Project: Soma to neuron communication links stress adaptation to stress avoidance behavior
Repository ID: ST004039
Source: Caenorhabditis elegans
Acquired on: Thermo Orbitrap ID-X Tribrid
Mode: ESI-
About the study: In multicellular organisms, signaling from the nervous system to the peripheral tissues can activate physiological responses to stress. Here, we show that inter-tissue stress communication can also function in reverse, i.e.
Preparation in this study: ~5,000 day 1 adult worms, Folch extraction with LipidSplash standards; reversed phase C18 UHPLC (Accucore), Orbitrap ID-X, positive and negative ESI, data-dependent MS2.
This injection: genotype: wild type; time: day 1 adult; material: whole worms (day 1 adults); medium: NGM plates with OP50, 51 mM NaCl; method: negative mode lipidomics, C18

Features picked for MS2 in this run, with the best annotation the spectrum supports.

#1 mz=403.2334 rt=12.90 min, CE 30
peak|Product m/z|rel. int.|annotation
1|59.0137|999|C2H3O2-
2|68.0864|143|
3|97.0662|195|C6H9O-
4|113.0605|259|C6H9O2-
5|195.0599|145|
ID: Ion formula C20H35O8-; adduct and structure open. (p = 0.90)

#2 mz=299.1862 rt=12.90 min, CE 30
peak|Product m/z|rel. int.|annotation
1|57.0345|376|C3H5O-
2|59.0139|999|C2H3O2-
3|299.1859|590|C16H27O5- (precursor)
ID: Ion formula C16H27O5-; adduct and structure open. (p = 0.93)

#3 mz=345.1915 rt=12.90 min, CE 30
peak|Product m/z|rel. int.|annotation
1|59.0138|999|C2H3O2-
2|87.0088|229|C3H3O3-
3|113.0608|234|C6H9O2-
ID: Ion formula C17H29O7-; adduct and structure open. (p = 0.97)

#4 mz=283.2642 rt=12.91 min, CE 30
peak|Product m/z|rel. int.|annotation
1|57.0344|6|C3H5O-
2|59.0137|6|C2H3O2-
3|83.0500|8|C5H7O-
4|99.0449|8|C5H7O2-
5|239.1648|5|
6|239.2012|6|C15H27O2- (C3H8 lost)
7|283.2641|999|C18H35O2- (precursor)
ID: Ion formula C18H35O2-; adduct and structure open. Likely class: Fatty Acyls. Possibly formed in the source. (p = 1.00)

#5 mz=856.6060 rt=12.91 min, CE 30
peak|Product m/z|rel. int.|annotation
1|168.0431|71|C4H11NO4P-
2|224.0702|51|C7H15NO5P-
3|267.2328|416|C17H31O2-
4|269.2481|331|C17H33O2-
5|279.2330|161|C18H31O2-
6|281.2495|46|C18H33O2-
7|293.2473|70|
8|295.2639|276|C19H35O2-
9|305.2485|910|C20H33O2-
10|306.2516|40|
11|307.2640|999|C20H35O2-
12|308.2674|72|
13|492.3090|40|C24H47NO7P-
14|782.5704|511|C44H81NO8P- (C3H6O2 lost)
15|783.5738|71|
ID: PC 37:3, C45H84NO8P, [M+CH3COO]-; phosphatidylcholine by its class-specific fragments.
